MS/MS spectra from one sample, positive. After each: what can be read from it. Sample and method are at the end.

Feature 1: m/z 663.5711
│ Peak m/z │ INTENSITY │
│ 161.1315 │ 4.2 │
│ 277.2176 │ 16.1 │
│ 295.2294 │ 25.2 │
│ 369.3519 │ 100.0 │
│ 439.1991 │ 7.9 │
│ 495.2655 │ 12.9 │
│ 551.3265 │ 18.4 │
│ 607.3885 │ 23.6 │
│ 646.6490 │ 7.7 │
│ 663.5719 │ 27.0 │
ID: Likely formula C45H74O3 ([M+H]+, ion C45H75O3+). Class: Steroids and steroid derivatives. Confidence 0.95. Observed at 9.5 min.
Peak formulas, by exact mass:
  m/z 663.5719 precursor
  m/z 369.3519 C27H45+
  m/z 295.2294 C18H31O3+
  m/z 277.2176 C18H29O2+
  m/z 161.1315 C12H17+

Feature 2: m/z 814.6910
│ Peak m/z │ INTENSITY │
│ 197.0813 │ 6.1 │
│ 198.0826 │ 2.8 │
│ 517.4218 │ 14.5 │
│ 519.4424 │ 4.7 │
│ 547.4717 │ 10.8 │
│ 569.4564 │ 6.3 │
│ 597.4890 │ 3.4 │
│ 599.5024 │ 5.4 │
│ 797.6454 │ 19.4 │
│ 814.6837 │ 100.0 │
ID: [M+NH4]+ of TG 48:5, C51H88O6 (rule-based lipid annotation). Only the total of carbons and double bonds is known. Observed at 9.5 min.
Peak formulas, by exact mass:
  m/z 599.5024 C39H67O4+
  m/z 597.4890 C39H65O4+
  m/z 569.4564 C37H61O4+
  m/z 547.4717 C35H63O4+
  m/z 519.4424 C33H59O4+
  m/z 517.4218 C33H57O4+
  m/z 197.0813 C10H13O4+

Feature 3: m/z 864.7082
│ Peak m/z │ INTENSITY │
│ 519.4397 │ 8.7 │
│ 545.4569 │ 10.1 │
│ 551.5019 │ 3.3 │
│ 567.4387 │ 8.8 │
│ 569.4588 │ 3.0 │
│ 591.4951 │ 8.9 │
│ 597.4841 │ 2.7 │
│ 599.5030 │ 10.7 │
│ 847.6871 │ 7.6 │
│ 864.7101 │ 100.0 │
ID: Lipid: TG 52:8 (C55H90O6, [M+NH4]+). Observed at 9.5 min.
Peak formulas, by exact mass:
  m/z 864.7101 precursor
  m/z 847.6871 C55H91O6+ (NH3 lost)
  m/z 599.5030 C39H67O4+
  m/z 597.4841 C39H65O4+
  m/z 591.4951 C37H67O5+
  m/z 569.4588 C37H61O4+
  m/z 567.4387 C37H59O4+
  m/z 551.5019 C35H67O4+
  m/z 545.4569 C35H61O4+
  m/z 519.4397 C33H59O4+

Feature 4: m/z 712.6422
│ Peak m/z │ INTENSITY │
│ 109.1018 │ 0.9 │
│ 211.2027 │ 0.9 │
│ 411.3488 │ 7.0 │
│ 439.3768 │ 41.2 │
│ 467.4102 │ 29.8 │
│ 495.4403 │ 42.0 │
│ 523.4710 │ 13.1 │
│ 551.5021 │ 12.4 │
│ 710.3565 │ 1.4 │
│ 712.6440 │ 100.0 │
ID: Lipid: TG 40:0 (C43H82O6, [M+NH4]+). Observed at 9.5 min.
Peak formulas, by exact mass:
  m/z 712.6440 precursor
  m/z 551.5021 C35H67O4+
  m/z 523.4710 C33H63O4+
  m/z 495.4403 C31H59O4+
  m/z 467.4102 C29H55O4+
  m/z 439.3768 C27H51O4+
  m/z 411.3488 C25H47O4+

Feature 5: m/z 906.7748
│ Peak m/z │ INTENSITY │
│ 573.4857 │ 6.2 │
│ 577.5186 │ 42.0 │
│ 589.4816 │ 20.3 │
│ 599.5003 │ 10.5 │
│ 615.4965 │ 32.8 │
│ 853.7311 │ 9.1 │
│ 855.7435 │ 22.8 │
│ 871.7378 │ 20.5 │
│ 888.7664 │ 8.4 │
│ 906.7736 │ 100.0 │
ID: Tentative composition C55H104NO8+. Observed at 9.2 min.
Peak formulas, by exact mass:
  m/z 906.7736 precursor
  m/z 888.7664 C55H102NO7+ (H2O lost)
  m/z 871.7378 C55H99O7+ (H2O + NH3 lost)
  m/z 853.7311 C55H97O6+ (2 H2O + NH3 lost)
  m/z 589.4816 C37H65O5+
  m/z 577.5186 C37H69O4+
  m/z 573.4857 C37H65O4+

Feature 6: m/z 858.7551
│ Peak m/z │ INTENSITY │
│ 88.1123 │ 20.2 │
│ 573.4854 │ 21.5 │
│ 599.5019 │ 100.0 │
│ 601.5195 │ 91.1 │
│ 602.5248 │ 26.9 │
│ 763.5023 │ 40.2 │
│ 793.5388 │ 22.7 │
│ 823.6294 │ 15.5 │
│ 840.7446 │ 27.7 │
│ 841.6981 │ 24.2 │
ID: The ion is C54H100NO6+. Class: Glycerolipids. Confidence 0.96. Observed at 9.4 min.
Peak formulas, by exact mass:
  m/z 840.7446 C54H98NO5+ (H2O lost)
  m/z 601.5195 C39H69O4+
  m/z 599.5019 C39H67O4+
  m/z 573.4854 C37H65O4+

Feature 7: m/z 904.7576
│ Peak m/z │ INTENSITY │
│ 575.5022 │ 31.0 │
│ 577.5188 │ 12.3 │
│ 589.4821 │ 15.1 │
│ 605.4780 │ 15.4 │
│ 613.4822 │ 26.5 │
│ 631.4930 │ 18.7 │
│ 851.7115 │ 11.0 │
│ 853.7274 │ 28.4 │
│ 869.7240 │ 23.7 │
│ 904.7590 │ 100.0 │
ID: The ion is C55H102NO8+. Class: Glycerolipids. Confidence 0.92. Observed at 9.0 min.
Peak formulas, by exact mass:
  m/z 904.7590 precursor
  m/z 869.7240 C55H97O7+ (H2O + NH3 lost)
  m/z 851.7115 C55H95O6+ (2 H2O + NH3 lost)
  m/z 631.4930 C39H67O6+
  m/z 605.4780 C37H65O6+
  m/z 589.4821 C37H65O5+
  m/z 577.5188 C37H69O4+
  m/z 575.5022 C37H67O4+

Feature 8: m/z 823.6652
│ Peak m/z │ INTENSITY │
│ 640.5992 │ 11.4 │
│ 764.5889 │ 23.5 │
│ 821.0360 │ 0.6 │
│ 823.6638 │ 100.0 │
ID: Likely formula C46H93N2O6P ([M+Na]+, ion C46H93N2NaO6P+). Class: Sphingolipids. Confidence 0.99. Observed at 8.3 min.
Peak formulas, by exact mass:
  m/z 823.6638 precursor
  m/z 764.5889 C43H84NNaO6P+ (C3H9N lost)

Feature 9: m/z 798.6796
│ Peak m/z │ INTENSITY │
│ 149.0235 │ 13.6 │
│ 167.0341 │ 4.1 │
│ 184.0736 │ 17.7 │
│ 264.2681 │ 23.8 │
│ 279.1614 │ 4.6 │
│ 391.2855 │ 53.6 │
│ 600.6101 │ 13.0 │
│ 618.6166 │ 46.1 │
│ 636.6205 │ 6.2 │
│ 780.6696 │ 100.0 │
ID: Likely formula C47H91NO8 ([M+H]+, ion C47H92NO8+). Class: Sphingolipids. Confidence 0.95. Observed at 8.1 min.
Peak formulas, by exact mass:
  m/z 780.6696 C47H90NO7+ (H2O lost)
  m/z 618.6166 C41H80NO2+
  m/z 600.6101 C41H78NO+
  m/z 391.2855 C24H39O4+
  m/z 279.1614 C16H23O4+
  m/z 264.2681 C18H34N+
  m/z 167.0341 C8H7O4+
  m/z 149.0235 C8H5O3+

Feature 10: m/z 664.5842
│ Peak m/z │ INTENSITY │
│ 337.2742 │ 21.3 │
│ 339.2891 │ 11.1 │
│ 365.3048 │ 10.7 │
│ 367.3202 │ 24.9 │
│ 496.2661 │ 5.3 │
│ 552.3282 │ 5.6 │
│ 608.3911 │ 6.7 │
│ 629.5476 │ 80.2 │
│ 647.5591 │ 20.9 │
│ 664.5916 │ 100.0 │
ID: diacylglycerol; DG 38:3; C41H74O5; [M+NH4]+. Observed at 8.2 min.
Peak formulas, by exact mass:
  m/z 664.5916 precursor
  m/z 647.5591 C41H75O5+ (NH3 lost)
  m/z 629.5476 C41H73O4+ (H2O + NH3 lost)
  m/z 367.3202 C23H43O3+
  m/z 365.3048 C23H41O3+
  m/z 339.2891 C21H39O3+
  m/z 337.2742 C21H37O3+

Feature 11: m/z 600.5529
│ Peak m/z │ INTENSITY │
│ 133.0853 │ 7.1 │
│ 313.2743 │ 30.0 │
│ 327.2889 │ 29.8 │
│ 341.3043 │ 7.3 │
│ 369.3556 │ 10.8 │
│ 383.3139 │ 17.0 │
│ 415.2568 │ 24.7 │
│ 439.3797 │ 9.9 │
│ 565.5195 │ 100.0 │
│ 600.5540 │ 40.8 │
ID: Level 3: DG 16:0_17:0 | C36H70O5 | [M+NH4]+. The spectrum gives chain length, not branching or attachment site. Observed at 8.1 min.
Peak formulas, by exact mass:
  m/z 600.5540 precursor
  m/z 565.5195 C36H69O4+ (H2O + NH3 lost)
  m/z 341.3043 C21H41O3+
  m/z 327.2889 C20H39O3+
  m/z 313.2743 C19H37O3+

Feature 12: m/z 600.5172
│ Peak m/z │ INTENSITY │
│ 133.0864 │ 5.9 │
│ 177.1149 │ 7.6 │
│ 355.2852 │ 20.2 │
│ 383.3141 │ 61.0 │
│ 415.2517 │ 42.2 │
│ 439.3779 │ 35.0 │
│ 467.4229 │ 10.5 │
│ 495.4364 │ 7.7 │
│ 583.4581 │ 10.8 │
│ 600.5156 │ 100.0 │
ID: triacylglycerol; TG 32:0; C35H66O6; [M+NH4]+. Observed at 7.8 min.
Peak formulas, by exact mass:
  m/z 600.5156 precursor
  m/z 467.4229 C33H55O+
  m/z 439.3779 C27H51O4+
  m/z 383.3141 C23H43O4+
  m/z 355.2852 C21H39O4+

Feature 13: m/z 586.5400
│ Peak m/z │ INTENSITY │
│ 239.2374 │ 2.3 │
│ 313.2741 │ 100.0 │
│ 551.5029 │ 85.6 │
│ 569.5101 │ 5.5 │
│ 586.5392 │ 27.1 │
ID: Lipid: DG 16:0_16:0 (C35H68O5, [M+NH4]+). Observed at 7.8 min.
Peak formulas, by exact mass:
  m/z 586.5392 precursor
  m/z 569.5101 C35H69O5+ (NH3 lost)
  m/z 551.5029 C35H67O4+ (H2O + NH3 lost)
  m/z 313.2741 C19H37O3+

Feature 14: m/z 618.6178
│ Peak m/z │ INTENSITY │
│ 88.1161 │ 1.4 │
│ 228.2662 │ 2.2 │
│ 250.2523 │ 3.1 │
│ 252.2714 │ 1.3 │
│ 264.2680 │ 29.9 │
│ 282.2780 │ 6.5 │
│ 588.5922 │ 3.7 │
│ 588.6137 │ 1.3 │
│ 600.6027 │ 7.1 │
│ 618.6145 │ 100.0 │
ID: The ion is C41H80NO2+. Class: Sphingolipids. Confidence 1.00. Observed at 8.7 min.
Peak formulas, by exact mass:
  m/z 618.6145 precursor
  m/z 588.6137 C40H78NO+ (CH2O lost)
  m/z 282.2780 C18H36NO+
  m/z 264.2680 C18H34N+
  m/z 252.2714 C17H34N+
  m/z 250.2523 C17H32N+

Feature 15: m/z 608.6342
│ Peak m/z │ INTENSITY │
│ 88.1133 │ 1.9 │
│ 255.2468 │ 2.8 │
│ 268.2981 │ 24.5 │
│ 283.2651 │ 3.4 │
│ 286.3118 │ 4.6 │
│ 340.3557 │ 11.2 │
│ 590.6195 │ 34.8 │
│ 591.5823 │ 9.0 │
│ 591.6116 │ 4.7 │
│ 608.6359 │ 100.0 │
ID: The ion is C40H82NO2+. Class: Fatty Acyls. Confidence 1.00. Observed at 8.9 min.
Peak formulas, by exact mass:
  m/z 608.6359 precursor
  m/z 591.6116 C40H79O2+ (NH3 lost)
  m/z 590.6195 C40H80NO+ (H2O lost)
  m/z 340.3557 C22H46NO+
  m/z 286.3118 C18H40NO+
  m/z 283.2651 C18H35O2+
  m/z 268.2981 C18H38N+
  m/z 88.1133 C5H14N+

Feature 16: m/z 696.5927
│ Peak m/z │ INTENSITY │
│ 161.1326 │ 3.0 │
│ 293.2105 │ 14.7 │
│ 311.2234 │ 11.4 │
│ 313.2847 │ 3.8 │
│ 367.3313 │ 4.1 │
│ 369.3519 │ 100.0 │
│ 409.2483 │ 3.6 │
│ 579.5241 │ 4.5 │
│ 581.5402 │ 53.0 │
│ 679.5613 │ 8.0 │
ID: The ion is C45H78NO4+. Class: Steroids and steroid derivatives. Confidence 0.96. Observed at 8.8 min.
Peak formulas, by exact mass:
  m/z 679.5613 C45H75O4+ (NH3 lost)
  m/z 369.3519 C27H45+
  m/z 311.2234 C18H31O4+
  m/z 293.2105 C18H29O3+

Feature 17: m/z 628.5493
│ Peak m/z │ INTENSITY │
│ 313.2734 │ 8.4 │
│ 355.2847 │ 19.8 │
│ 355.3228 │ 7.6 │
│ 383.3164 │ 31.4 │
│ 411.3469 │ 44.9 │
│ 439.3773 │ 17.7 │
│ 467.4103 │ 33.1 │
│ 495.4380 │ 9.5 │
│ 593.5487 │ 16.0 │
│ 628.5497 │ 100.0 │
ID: [M+NH4]+ of TG 34:0, C37H70O6 (rule-based lipid annotation). Only the total of carbons and double bonds is known. Observed at 8.3 min.
Peak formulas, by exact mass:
  m/z 628.5497 precursor
  m/z 495.4380 C31H59O4+
  m/z 467.4103 C29H55O4+
  m/z 439.3773 C27H51O4+
  m/z 411.3469 C25H47O4+
  m/z 383.3164 C23H43O4+
  m/z 355.3228 C22H43O3+
  m/z 355.2847 C21H39O4+
  m/z 313.2734 C19H37O3+

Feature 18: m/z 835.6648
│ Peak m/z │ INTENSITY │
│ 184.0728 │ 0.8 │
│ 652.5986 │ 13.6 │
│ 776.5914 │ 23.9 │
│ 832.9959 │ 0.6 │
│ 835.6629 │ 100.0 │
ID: Lipid SM 42:2;O2 (C47H93N2O6P, [M+Na]+); chains and positions are not fixed. Confidence 0.99. Observed at 7.9 min.
Peak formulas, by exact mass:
  m/z 835.6629 precursor
  m/z 776.5914 C44H84NNaO6P+ (C3H9N lost)

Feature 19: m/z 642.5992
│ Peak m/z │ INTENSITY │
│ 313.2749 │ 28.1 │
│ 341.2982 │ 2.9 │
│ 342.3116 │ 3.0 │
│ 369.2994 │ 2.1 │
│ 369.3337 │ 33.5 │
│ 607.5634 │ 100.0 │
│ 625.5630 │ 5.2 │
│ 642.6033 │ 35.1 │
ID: Fragments are those of a diacylglycerol. Mass fits DG 16:0_20:0, C39H76O5, as [M+NH4]+. Observed at 8.5 min.
Peak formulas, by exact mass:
  m/z 642.6033 precursor
  m/z 607.5634 C39H75O4+ (H2O + NH3 lost)
  m/z 313.2749 C19H37O3+

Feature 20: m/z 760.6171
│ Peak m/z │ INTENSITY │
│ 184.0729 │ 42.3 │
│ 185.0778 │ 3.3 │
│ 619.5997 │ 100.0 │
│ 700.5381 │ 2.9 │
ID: The ion is C43H87NO7P+. Class: Glycerophospholipids. Confidence 0.94. Observed at 8.4 min.
Peak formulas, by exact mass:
  m/z 619.5997 C41H79O3+
  m/z 184.0729 C5H15NO4P+

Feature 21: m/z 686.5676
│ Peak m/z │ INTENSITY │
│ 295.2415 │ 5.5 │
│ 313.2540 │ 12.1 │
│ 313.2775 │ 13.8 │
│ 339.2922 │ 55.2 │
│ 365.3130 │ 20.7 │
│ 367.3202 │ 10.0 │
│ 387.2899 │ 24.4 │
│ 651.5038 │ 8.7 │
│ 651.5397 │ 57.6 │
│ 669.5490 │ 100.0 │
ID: Level 3: DG 18:1_22:5 | C43H72O5 | [M+NH4]+. Observed at 7.7 min.
Peak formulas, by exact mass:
  m/z 669.5490 C43H73O5+ (NH3 lost)
  m/z 651.5397 C43H71O4+ (H2O + NH3 lost)
  m/z 387.2899 C25H39O3+
  m/z 367.3202 C23H43O3+
  m/z 339.2922 C21H39O3+
  m/z 313.2540 C22H33O+
  m/z 295.2415 C22H31+

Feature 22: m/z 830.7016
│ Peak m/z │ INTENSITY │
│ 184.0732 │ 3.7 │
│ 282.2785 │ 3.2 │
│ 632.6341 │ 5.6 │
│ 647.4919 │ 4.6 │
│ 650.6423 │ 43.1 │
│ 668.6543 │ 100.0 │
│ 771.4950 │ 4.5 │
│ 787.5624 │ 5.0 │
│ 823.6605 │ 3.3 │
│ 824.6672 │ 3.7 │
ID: Likely formula C48H95NO9 ([M+H]+, ion C48H96NO9+). Class: Sphingolipids. Confidence 0.93. Observed at 8.1 min.
Peak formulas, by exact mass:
  m/z 668.6543 C42H86NO4+
  m/z 650.6423 C42H84NO3+
  m/z 632.6341 C42H82NO2+

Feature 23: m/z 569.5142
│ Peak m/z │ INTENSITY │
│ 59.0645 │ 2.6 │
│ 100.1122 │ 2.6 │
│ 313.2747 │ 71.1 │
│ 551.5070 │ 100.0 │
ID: Tentative composition C35H69O5+. Observed at 7.9 min.
Peak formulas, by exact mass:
  m/z 551.5070 C35H67O4+ (H2O lost)
  m/z 313.2747 C19H37O3+

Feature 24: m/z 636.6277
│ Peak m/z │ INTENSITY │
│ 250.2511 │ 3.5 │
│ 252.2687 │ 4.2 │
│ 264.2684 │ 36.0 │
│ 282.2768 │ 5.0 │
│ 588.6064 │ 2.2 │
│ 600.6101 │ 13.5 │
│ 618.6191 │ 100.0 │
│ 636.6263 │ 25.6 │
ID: Head-group and chain ions give ceramide: Cer 18:1;O2/23:0, C41H81NO3, [M+H]+. Observed at 8.7 min.
Peak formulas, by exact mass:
  m/z 636.6263 precursor
  m/z 618.6191 C41H80NO2+ (H2O lost)
  m/z 600.6101 C41H78NO+ (2 H2O lost)
  m/z 264.2684 C18H34N+
  m/z 252.2687 C17H34N+

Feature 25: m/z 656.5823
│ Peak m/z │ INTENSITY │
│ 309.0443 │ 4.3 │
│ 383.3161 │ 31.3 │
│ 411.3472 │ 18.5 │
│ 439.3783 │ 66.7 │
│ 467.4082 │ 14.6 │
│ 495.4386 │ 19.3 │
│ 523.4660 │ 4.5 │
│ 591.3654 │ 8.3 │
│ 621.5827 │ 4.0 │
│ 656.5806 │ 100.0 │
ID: triacylglycerol; TG 36:0; C39H74O6; [M+NH4]+. Observed at 8.7 min.
Peak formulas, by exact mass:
  m/z 656.5806 precursor
  m/z 495.4386 C31H59O4+
  m/z 467.4082 C29H55O4+
  m/z 439.3783 C27H51O4+
  m/z 411.3472 C25H47O4+
  m/z 383.3161 C23H43O4+

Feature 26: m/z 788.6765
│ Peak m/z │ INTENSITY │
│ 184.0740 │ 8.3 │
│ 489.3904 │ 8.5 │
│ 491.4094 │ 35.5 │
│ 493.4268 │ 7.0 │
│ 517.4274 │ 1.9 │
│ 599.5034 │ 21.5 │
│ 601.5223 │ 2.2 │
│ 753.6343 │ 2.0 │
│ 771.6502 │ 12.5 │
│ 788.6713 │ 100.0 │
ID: [M+NH4]+ of TG 46:4, C49H86O6 (rule-based lipid annotation). Observed at 9.4 min.
Peak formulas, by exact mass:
  m/z 788.6713 precursor
  m/z 771.6502 C49H87O6+ (NH3 lost)
  m/z 753.6343 C49H85O5+ (H2O + NH3 lost)
  m/z 601.5223 C39H69O4+
  m/z 599.5034 C39H67O4+
  m/z 517.4274 C33H57O4+
  m/z 493.4268 C31H57O4+
  m/z 491.4094 C31H55O4+

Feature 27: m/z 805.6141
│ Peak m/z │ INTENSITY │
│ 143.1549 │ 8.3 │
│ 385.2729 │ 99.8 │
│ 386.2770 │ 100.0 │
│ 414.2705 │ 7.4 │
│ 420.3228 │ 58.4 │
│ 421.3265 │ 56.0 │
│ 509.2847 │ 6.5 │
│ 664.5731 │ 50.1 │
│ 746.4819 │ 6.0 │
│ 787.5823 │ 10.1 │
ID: The ion is C46H86NaO9+. This ion alone may not settle the call. Confidence 0.97. Observed at 7.7 min.
Peak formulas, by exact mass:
  m/z 421.3265 C24H46NaO4+

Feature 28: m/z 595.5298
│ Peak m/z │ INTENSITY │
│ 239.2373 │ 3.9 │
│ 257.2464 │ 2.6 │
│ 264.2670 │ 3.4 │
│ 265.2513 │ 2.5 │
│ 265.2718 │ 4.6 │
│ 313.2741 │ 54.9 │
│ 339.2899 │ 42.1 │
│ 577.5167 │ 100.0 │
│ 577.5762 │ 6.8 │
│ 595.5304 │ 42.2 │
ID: Tentative composition C37H71O5+. Observed at 7.9 min.
Peak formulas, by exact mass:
  m/z 595.5304 precursor
  m/z 577.5167 C37H69O4+ (H2O lost)
  m/z 339.2899 C21H39O3+
  m/z 313.2741 C19H37O3+

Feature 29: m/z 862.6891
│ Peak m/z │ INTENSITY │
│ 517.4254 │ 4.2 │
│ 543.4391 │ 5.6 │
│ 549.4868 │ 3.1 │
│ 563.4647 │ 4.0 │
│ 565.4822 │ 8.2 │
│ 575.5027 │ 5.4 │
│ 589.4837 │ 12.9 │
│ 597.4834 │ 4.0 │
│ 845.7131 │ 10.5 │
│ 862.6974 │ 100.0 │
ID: Tentative composition C55H92NO6+. Observed at 9.3 min.
Peak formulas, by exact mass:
  m/z 862.6974 precursor
  m/z 589.4837 C37H65O5+
  m/z 575.5027 C37H67O4+
  m/z 565.4822 C35H65O5+
  m/z 563.4647 C35H63O5+
  m/z 549.4868 C35H65O4+
  m/z 543.4391 C35H59O4+
  m/z 517.4254 C33H57O4+

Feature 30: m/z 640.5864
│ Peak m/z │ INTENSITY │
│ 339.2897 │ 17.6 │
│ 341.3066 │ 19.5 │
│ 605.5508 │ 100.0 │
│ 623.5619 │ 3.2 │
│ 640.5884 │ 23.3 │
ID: Likely formula C39H74O5 ([M+NH4]+, ion C39H78NO5+). Class: Glycerolipids. Confidence 1.00. Observed at 8.5 min.
Peak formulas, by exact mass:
  m/z 640.5884 precursor
  m/z 605.5508 C39H73O4+ (H2O + NH3 lost)
  m/z 341.3066 C21H41O3+
  m/z 339.2897 C21H39O3+

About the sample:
Sample origin: Mus musculus
Sample: material: plasma; enos background: +/+; health: diabetic; genotype: db/db
Dataset: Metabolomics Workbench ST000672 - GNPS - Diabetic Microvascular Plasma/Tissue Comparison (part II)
